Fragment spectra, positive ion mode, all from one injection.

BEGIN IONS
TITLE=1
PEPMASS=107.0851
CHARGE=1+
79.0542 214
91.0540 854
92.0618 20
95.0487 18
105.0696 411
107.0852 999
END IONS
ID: Ion formula C8H11+; adduct and structure open. RT 269 s.
Annotated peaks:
  79.0542 C6H7+
  91.0540 C7H7+
  107.0852 precursor

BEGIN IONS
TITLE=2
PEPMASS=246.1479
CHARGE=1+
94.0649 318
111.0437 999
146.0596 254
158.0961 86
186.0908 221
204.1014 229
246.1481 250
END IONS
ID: C15H20NO2+; most likely C15H19NO2 as [M+H]+. No structure assigned. RT 267 s.
Annotated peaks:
  94.0649 C6H8N+
  111.0437 C6H7O2+
  146.0596 C9H8NO+
  158.0961 C11H12N+
  186.0908 C12H12NO+
  204.1014 C12H14NO2+
  246.1481 precursor

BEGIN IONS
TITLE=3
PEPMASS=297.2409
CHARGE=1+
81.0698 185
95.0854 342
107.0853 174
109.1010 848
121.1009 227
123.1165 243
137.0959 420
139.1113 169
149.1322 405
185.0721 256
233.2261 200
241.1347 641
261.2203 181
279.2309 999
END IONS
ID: Ion formula C18H33O3+; adduct and structure open. RT 304 s.
Annotated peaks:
  81.0698 C6H9+
  95.0854 C7H11+
  107.0853 C8H11+
  109.1010 C8H13+
  121.1009 C9H13+
  123.1165 C9H15+
  137.0959 C9H13O+
  139.1113 C9H15O+
  149.1322 C11H17+
  233.2261 C17H29+
  261.2203 C18H29O+
  279.2309 C18H31O2+

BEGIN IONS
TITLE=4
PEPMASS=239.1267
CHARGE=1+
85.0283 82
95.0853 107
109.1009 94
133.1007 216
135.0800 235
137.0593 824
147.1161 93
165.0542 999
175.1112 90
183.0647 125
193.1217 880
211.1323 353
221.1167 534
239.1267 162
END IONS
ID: C13H19O4+; most likely C13H18O4 as [M+H]+. No structure assigned. RT 286 s.
Annotated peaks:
  85.0283 C4H5O2+
  95.0853 C7H11+
  109.1009 C8H13+
  133.1007 C10H13+
  135.0800 C9H11O+
  137.0593 C8H9O2+
  147.1161 C11H15+
  165.0542 C9H9O3+
  175.1112 C12H15O+
  183.0647 C9H11O4+
  193.1217 C12H17O2+
  211.1323 C12H19O3+
  221.1167 C13H17O3+
  239.1267 precursor

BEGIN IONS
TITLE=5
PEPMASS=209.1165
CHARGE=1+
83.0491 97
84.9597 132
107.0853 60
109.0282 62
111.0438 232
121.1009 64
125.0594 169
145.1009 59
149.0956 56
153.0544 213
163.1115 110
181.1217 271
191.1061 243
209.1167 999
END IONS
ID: Ion formula C12H17O3+; adduct and structure open. RT 295 s.
Annotated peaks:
  83.0491 C5H7O+
  107.0853 C8H11+
  109.0282 C6H5O2+
  111.0438 C6H7O2+
  121.1009 C9H13+
  125.0594 C7H9O2+
  145.1009 C11H13+
  149.0956 C10H13O+
  153.0544 C8H9O3+
  163.1115 C11H15O+
  181.1217 C11H17O2+
  191.1061 C12H15O2+
  209.1167 precursor

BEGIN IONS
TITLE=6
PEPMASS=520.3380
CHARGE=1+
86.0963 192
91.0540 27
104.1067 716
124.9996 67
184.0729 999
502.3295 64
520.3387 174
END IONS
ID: LPC 18:2, C26H50NO7P, [M+H]+; lysophosphatidylcholine by its class-specific fragments. Double-bond position and branching are not determined. RT 293 s.
Annotated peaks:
  86.0963 C5H12N+
  104.1067 C5H14NO+
  124.9996 C2H6O4P+
  184.0729 C5H15NO4P+
  502.3295 C26H49NO6P+
  520.3387 precursor

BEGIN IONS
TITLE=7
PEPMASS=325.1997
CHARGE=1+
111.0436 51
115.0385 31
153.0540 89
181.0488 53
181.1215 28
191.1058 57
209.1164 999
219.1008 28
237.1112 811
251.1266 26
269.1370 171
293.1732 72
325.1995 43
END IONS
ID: Tentative composition C18H29O5+. RT 292 s.
Annotated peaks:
  111.0436 C6H7O2+
  153.0540 C8H9O3+
  181.0488 C9H9O4+
  191.1058 C12H15O2+
  209.1164 C12H17O3+
  237.1112 C13H17O4+
  269.1370 C14H21O5+
  293.1732 C17H25O4+
  325.1995 precursor

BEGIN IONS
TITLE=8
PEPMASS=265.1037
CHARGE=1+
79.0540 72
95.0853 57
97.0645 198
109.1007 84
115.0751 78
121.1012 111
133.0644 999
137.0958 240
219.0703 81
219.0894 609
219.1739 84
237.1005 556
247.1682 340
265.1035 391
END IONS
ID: Ion formula C12H18NaO5+; adduct and structure open. Another ion of the same compound would help confirm this. RT 236 s.
Annotated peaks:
  79.0540 C6H7+
  95.0853 C7H11+
  97.0645 C6H9O+
  109.1007 C8H13+
  115.0751 C6H11O2+
  121.1012 C9H13+
  133.0644 C9H9O+
  137.0958 C9H13O+
  265.1035 precursor

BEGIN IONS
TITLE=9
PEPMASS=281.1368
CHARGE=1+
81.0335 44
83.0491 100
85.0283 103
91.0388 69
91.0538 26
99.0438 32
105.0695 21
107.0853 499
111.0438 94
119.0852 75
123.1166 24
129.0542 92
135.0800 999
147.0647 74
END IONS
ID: Ion formula C15H21O5+; adduct and structure open. RT 270 s.
Chance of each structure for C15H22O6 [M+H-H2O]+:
  0.09 Cc1ccc(C2OC(CO)C(O)C(C(O)CO)O2)cc1C
  0.05 Cc1ccc(C2OCC(O)C(C(O)C(O)CO)O2)c(C)c1
  0.86 other
Annotated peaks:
  81.0335 C5H5O+
  83.0491 C5H7O+
  85.0283 C4H5O2+
  91.0388 C3H7O3+
  107.0853 C8H11+
  111.0438 C6H7O2+
  119.0852 C9H11+
  129.0542 C6H9O3+
  135.0800 C9H11O+
  147.0647 C6H11O4+

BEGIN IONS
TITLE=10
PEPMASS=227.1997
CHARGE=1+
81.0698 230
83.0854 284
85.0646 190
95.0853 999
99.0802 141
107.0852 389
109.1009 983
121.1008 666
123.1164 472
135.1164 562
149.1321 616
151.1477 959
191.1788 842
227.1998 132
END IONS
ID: Ion formula C14H27O2+; adduct and structure open. RT 270 s.
Annotated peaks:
  81.0698 C6H9+
  83.0854 C6H11+
  85.0646 C5H9O+
  95.0853 C7H11+
  99.0802 C6H11O+
  107.0852 C8H11+
  109.1009 C8H13+
  121.1008 C9H13+
  123.1164 C9H15+
  149.1321 C11H17+
  151.1477 C11H19+
  191.1788 C14H23+
  227.1998 precursor

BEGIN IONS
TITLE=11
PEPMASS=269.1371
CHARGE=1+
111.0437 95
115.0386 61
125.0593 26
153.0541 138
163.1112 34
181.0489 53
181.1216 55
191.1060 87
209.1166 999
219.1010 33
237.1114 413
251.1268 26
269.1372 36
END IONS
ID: Ion formula C14H21O5+; adduct and structure open. RT 293 s.
Annotated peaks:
  111.0437 C6H7O2+
  115.0386 C5H7O3+
  153.0541 C8H9O3+
  181.0489 C9H9O4+
  181.1216 C11H17O2+
  191.1060 C12H15O2+
  209.1166 C12H17O3+
  237.1114 C13H17O4+
  269.1372 precursor

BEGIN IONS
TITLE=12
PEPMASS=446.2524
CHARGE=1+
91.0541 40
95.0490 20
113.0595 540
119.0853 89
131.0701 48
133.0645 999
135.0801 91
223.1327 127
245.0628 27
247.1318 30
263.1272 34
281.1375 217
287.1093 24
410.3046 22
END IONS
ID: Ion formula C25H36NO6+; adduct and structure open. RT 298 s.
Annotated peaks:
  113.0595 C6H9O2+
  119.0853 C9H11+
  131.0701 C6H11O3+
  133.0645 C9H9O+
  135.0801 C9H11O+
  223.1327 C13H19O3+
  281.1375 C15H21O5+

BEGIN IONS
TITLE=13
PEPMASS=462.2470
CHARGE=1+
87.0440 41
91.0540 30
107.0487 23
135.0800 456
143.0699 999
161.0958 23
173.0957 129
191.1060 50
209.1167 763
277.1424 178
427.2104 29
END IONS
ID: Ion formula C25H36NO7+; adduct and structure open. Class: Benzene and substituted derivatives. RT 247 s.
Annotated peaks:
  87.0440 C4H7O2+
  135.0800 C9H11O+
  143.0699 C7H11O3+
  173.0957 C12H13O+
  191.1060 C12H15O2+
  209.1167 C12H17O3+
  277.1424 C16H21O4+

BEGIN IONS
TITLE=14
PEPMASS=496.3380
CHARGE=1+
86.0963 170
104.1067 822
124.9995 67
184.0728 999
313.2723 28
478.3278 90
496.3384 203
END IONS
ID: [M+H]+ of LPC 16:0, C24H50NO7P (rule-based lipid annotation). Branching and the place of the chain on the backbone are not determined. RT 303 s.
Annotated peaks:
  86.0963 C5H12N+
  104.1067 C5H14NO+
  124.9995 C2H6O4P+
  184.0728 C5H15NO4P+
  478.3278 C24H49NO6P+
  496.3384 precursor

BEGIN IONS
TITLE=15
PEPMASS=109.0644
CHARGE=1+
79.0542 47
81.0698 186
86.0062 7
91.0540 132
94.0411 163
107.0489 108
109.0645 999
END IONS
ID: C7H9O+; most likely C7H8O as [M+H]+. No structure assigned. Class: Phenols. RT 256 s.
Chance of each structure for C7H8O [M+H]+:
  0.16 O-Cresol, Cc1ccccc1O
  0.06 p-cresol, Cc1ccc(O)cc1
  0.04 Cc1cccc(O)c1
  0.74 other
Annotated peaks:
  79.0542 C6H7+
  81.0698 C6H9+
  91.0540 C7H7+
  94.0411 C6H6O+•
  109.0645 precursor

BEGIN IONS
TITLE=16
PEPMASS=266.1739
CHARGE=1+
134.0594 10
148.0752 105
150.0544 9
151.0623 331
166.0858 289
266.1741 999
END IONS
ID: C15H24NO3+; most likely C15H23NO3 as [M+H]+. No structure assigned. Class: Benzene and substituted derivatives. RT 300 s.
Chance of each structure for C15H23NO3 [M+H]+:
  0.46 2-butoxyethyl 4-(dimethylamino)benzoate, CCCCOCCOC(=O)c1ccc(N(C)C)cc1
  0.23 6-hydroxyhexyl 4-(dimethylamino)benzoate, CN(C)c1ccc(C(=O)OCCCCCCO)cc1
  0.31 other
Annotated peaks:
  148.0752 C9H10NO+
  151.0623 C8H9NO2+•
  166.0858 C9H12NO2+
  266.1741 precursor

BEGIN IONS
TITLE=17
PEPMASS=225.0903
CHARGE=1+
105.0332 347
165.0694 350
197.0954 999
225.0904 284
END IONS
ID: Ion formula C15H13O2+; adduct and structure open. RT 274 s.
Annotated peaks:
  105.0332 C7H5O+
  165.0694 C13H9+
  197.0954 C14H13O+
  225.0904 precursor

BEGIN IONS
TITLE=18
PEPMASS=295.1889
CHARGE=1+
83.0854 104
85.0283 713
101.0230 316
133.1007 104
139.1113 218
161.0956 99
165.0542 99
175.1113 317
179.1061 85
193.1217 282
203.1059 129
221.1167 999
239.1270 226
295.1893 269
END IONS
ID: C17H27O4+; most likely C17H26O4 as [M+H]+. No structure assigned. RT 265 s.
Annotated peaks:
  83.0854 C6H11+
  85.0283 C4H5O2+
  101.0230 C4H5O3+
  133.1007 C10H13+
  139.1113 C9H15O+
  161.0956 C11H13O+
  165.0542 C9H9O3+
  175.1113 C12H15O+
  179.1061 C11H15O2+
  193.1217 C12H17O2+
  221.1167 C13H17O3+
  239.1270 C13H19O4+
  295.1893 precursor

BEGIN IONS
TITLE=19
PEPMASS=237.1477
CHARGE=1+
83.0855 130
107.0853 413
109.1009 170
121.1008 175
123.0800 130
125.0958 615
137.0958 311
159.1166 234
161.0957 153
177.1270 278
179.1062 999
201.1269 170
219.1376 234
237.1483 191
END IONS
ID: C14H21O3+; most likely C14H20O3 as [M+H]+. No structure assigned. RT 233 s.
Chance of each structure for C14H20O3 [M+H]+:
  0.34 CC(=O)C=C(C)C12OOC(C=C1C)CC2(C)C
  0.06 CC(=O)C=C(C)C12OC1(C)C1OC1CC2(C)C
  0.04 CC(=O)CCCC(C)=CC1CC(C)=CC(=O)O1
  0.56 other
Annotated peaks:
  83.0855 C6H11+
  107.0853 C8H11+
  109.1009 C8H13+
  121.1008 C9H13+
  123.0800 C8H11O+
  125.0958 C8H13O+
  137.0958 C9H13O+
  159.1166 C12H15+
  161.0957 C11H13O+
  177.1270 C12H17O+
  179.1062 C11H15O2+
  201.1269 C14H17O+
  219.1376 C14H19O2+
  237.1483 precursor

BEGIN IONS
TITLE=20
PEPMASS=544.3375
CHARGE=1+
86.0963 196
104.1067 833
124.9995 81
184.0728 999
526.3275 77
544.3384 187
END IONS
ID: Level 3: LPC 20:4 | C28H50NO7P | [M+H]+. RT 292 s.
Annotated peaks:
  86.0963 C5H12N+
  104.1067 C5H14NO+
  124.9995 C2H6O4P+
  184.0728 C5H15NO4P+
  526.3275 C28H49NO6P+
  544.3384 precursor

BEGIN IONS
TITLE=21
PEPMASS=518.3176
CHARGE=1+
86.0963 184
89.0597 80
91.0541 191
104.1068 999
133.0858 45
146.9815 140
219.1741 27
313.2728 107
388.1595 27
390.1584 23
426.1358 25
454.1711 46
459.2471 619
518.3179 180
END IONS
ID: [M+Na]+ of LPC 16:0, C24H50NO7P; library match, given at the level the spectrum supports. Branching and the place of the chain on the backbone are not determined. Class: lysophosphatidylcholine. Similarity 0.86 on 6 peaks. RT 303 s.
Annotated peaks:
  86.0963 C5H12N+
  104.1068 C5H14NO+
  146.9815 C2H5NaO4P+
  313.2728 C19H37O3+
  459.2471 C21H41NaO7P+
  518.3179 precursor

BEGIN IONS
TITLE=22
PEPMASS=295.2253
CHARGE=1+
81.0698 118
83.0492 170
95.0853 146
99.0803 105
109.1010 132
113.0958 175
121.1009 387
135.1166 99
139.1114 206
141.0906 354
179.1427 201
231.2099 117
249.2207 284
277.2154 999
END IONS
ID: Ion formula C18H31O3+; adduct and structure open. RT 290 s.
Annotated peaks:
  81.0698 C6H9+
  83.0492 C5H7O+
  95.0853 C7H11+
  99.0803 C6H11O+
  109.1010 C8H13+
  113.0958 C7H13O+
  121.1009 C9H13+
  135.1166 C10H15+
  139.1114 C9H15O+
  141.0906 C8H13O2+
  179.1427 C12H19O+
  231.2099 C17H27+
  249.2207 C17H29O+
  277.2154 C18H29O2+

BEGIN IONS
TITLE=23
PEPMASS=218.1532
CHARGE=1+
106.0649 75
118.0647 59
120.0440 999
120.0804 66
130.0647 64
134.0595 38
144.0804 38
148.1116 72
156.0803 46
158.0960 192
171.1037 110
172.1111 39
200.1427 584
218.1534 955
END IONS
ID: C14H20NO+; most likely C14H19NO as [M+H]+. No structure assigned. RT 264 s.
Annotated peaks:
  106.0649 C7H8N+
  118.0647 C8H8N+
  120.0440 C7H6NO+
  120.0804 C8H10N+
  130.0647 C9H8N+
  148.1116 C10H14N+
  156.0803 C11H10N+
  158.0960 C11H12N+
  171.1037 C12H13N+•
  200.1427 C14H18N+
  218.1534 precursor

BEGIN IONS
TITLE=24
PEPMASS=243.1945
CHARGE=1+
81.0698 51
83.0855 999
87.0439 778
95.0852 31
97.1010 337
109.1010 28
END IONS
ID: Ion formula C14H27O3+; adduct and structure open. RT 293 s.
Annotated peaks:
  81.0698 C6H9+
  83.0855 C6H11+
  87.0439 C4H7O2+
  97.1010 C7H13+

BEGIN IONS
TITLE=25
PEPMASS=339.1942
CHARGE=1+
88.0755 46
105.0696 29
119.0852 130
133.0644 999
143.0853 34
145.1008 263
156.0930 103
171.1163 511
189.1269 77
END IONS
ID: Ion formula C22H27O3+; adduct and structure open. Class: Benzene and substituted derivatives. RT 278 s.
Annotated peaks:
  119.0852 C9H11+
  133.0644 C9H9O+
  145.1008 C11H13+
  156.0930 C12H12+•
  171.1163 C13H15+
  189.1269 C13H17O+

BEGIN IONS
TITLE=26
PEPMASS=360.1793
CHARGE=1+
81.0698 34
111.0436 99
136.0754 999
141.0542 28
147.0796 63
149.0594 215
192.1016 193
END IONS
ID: Tentative composition C20H26NO5+. RT 282 s.
Annotated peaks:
  111.0436 C6H7O2+
  136.0754 C8H10NO+
  147.0796 C10H11O+
  149.0594 C9H9O2+
  192.1016 C11H14NO2+

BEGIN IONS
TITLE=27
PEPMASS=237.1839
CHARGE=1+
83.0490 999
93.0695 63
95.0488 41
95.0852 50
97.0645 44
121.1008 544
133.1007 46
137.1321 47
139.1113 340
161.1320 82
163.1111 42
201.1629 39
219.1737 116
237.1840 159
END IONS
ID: Ion formula C15H25O2+; adduct and structure open. RT 280 s.
Annotated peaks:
  83.0490 C5H7O+
  93.0695 C7H9+
  95.0488 C6H7O+
  95.0852 C7H11+
  97.0645 C6H9O+
  121.1008 C9H13+
  133.1007 C10H13+
  137.1321 C10H17+
  139.1113 C9H15O+
  161.1320 C12H17+
  163.1111 C11H15O+
  219.1737 C15H23O+
  237.1840 precursor

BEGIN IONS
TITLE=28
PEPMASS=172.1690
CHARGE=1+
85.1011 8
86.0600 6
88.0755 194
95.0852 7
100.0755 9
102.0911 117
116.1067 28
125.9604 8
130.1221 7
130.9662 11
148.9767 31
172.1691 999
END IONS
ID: C10H22NO+; most likely C10H21NO as [M+H]+. No structure assigned. RT 244 s.
Chance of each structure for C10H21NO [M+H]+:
  0.12 Decanamide, CCCCCCCCCC(N)=O
  0.07 N,N-Dimethyloctanamide, CCCCCCCC(=O)N(C)C
  0.81 other
Annotated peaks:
  85.1011 C6H13+
  88.0755 C4H10NO+
  100.0755 C5H10NO+
  102.0911 C5H12NO+
  116.1067 C6H14NO+
  172.1691 precursor

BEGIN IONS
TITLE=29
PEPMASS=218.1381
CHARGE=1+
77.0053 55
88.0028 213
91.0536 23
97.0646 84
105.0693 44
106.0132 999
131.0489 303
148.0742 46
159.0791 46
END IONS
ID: Ion formula C10H20NO4+; adduct and structure open. RT 240 s.
Annotated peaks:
  88.0028 C2H2NO3+
  97.0646 C6H9O+
  105.0693 C8H9+
  106.0132 C2H4NO4+

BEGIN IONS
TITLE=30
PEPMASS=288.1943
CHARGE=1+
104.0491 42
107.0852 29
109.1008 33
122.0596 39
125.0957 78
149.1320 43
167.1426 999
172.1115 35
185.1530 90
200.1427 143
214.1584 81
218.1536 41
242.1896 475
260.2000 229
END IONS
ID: Ion formula C18H26NO2+; adduct and structure open. RT 281 s.
Annotated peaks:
  104.0491 C7H6N+
  125.0957 C8H13O+
  149.1320 C11H17+
  167.1426 C11H19O+
  185.1530 C11H21O2+
  200.1427 C14H18N+
  214.1584 C15H20N+
  218.1536 C14H20NO+
  242.1896 C17H24N+
  260.2000 C17H26NO+

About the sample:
Source: Homo sapiens
Mass spectrometer: Q Exactive
Extract: methanol-water (1:1)
Clinical group: no disease reported
Material: tooth powder
Method: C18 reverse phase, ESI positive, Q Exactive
Title: phase2 1000 teeth
Repository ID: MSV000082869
